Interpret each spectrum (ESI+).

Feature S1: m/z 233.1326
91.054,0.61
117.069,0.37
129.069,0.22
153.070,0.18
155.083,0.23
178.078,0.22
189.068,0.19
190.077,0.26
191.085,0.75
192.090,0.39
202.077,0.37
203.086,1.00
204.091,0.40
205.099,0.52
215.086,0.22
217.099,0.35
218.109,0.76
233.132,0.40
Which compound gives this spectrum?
Ion formula C18H17+; adduct and structure open. Observed at 278 s.
Peak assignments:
  233.132 C18H17+ (precursor)
  218.109 C17H14+•
  203.086 C16H11+
  191.085 C15H11+
  190.077 C15H10+•
  178.078 C14H10+•
  153.070 C12H9+
  129.069 C10H9+
  117.069 C9H9+
  91.054 C7H7+

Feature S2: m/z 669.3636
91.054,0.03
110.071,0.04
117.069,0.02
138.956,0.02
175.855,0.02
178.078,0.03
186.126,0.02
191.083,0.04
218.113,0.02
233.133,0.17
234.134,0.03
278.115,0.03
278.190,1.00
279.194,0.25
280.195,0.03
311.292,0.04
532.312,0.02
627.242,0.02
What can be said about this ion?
Ion formula C42H50N2NaO4+; adduct and structure open. Observed at 279 s.
Peak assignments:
  278.190 C20H24N+
  233.133 C18H17+
Ranked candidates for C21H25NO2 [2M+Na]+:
  0.15 CN(C)CCCC1(OC=O)c2ccccc2CCc2ccccc21 (in silico)
  0.85 none of these

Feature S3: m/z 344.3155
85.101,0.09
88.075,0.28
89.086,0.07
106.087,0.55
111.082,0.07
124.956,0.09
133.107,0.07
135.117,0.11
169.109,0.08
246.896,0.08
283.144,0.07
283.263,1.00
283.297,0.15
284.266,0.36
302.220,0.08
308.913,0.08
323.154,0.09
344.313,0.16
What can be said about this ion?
Likely formula C20H41NO3 ([M+H]+, ion C20H42NO3+). Observed at 401 s.
Peak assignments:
  344.313 C20H42NO3+ (precursor)
  283.263 C18H35O2+
  135.117 C10H15+
  106.087 C4H12NO2+
  85.101 C6H13+
Ranked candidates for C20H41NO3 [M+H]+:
  0.44 N,N-bis(2-hydroxyethyl)hexadecanamide, CCCCCCCCCCCCCCCC(=O)N(CCO)CCO
  0.56 none of these

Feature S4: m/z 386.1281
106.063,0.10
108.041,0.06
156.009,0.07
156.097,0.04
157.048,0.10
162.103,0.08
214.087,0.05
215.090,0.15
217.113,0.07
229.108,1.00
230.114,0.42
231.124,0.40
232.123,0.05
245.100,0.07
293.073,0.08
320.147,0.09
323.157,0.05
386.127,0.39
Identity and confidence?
Likely formula C18H19N5O3S ([M+H]+, ion C18H20N5O3S+). Observed at 326 s.
Peak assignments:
  386.127 C18H20N5O3S+ (precursor)
  293.073 C17H13N2OS+
  245.100 C15H17OS+
  231.124 C12H15N4O+
  229.108 C12H13N4O+
  214.087 C13H12NO2+
Ranked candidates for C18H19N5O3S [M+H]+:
  0.11 Nc1ccc(S(=O)(=O)Nc2nc3ccccc3nc2N2CCOCC2)cc1
  0.89 none of these

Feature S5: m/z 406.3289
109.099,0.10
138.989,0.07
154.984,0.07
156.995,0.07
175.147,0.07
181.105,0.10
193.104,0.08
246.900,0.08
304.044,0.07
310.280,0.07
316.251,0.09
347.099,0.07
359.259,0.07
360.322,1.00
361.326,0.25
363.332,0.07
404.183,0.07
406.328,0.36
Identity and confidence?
Ion formula C23H45NNaO3+; adduct and structure open. Another ion of the same compound would help confirm this. Observed at 512 s.
Peak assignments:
  406.328 C23H45NNaO3+ (precursor)
  360.322 C22H43NNaO+

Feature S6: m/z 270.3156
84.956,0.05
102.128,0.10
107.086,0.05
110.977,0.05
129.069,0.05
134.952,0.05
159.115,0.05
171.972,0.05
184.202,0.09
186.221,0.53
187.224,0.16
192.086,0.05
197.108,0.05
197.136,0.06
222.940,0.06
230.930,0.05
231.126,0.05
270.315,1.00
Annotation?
Ion formula C18H40N+; adduct and structure open. Observed at 366 s.
Peak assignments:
  270.315 C18H40N+ (precursor)
  186.221 C12H28N+
  102.128 C6H16N+

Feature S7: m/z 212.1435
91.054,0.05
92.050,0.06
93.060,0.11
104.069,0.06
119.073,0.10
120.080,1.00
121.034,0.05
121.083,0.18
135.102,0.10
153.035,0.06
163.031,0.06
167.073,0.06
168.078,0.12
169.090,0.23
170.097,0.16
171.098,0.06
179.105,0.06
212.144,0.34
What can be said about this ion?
Likely formula C15H17N ([M+H]+, ion C15H18N+). Observed at 424 s.
Peak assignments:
  212.144 C15H18N+ (precursor)
  170.097 C12H12N+
  120.080 C8H10N+
  92.050 C6H6N+
  91.054 C7H7+
Ranked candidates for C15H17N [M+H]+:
  0.29 N-phenyl-4-propan-2-ylaniline, CC(C)c1ccc(Nc2ccccc2)cc1
  0.03 N-phenyl-3-propan-2-ylaniline, CC(C)c1cccc(Nc2ccccc2)c1
  0.68 none of these

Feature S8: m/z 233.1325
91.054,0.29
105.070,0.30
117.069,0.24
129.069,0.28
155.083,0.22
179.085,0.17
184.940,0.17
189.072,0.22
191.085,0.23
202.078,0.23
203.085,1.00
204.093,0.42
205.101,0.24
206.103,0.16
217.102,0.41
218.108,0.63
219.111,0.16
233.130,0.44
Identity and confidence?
Ion formula C18H17+; adduct and structure open. Observed at 279 s.
Peak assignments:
  233.130 C18H17+ (precursor)
  218.108 C17H14+•
  205.101 C16H13+
  204.093 C16H12+•
  203.085 C16H11+
  191.085 C15H11+
  179.085 C14H11+
  117.069 C9H9+
  105.070 C8H9+
  91.054 C7H7+

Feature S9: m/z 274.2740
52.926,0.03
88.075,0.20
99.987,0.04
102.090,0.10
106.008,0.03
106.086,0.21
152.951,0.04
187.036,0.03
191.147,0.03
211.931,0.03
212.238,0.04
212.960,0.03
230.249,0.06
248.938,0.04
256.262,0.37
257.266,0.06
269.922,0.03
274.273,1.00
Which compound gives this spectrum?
Ion formula C16H36NO2+; adduct and structure open. Observed at 318 s.
Peak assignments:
  274.273 C16H36NO2+ (precursor)
  256.262 C16H34NO+
  230.249 C14H32NO+
  212.238 C14H30N+
  106.086 C4H12NO2+
  102.090 C5H12NO+
  88.075 C4H10NO+
Ranked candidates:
  0.30 Palmitic acid, CCCCCCCCCCCCCCCC(=O)O as [M+NH4]+
  0.30 Lauryldiethanolamine, CCCCCCCCCCCCN(CCO)CCO as [M+H]+
  0.04 Methyl pentadecanoate, CCCCCCCCCCCCCCC(=O)OC as [M+NH4]+
  0.36 none of these

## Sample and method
Acquired on: maXis
Method: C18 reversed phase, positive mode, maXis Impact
Run type: blank
Title: Metabolome vs Metagenome Project
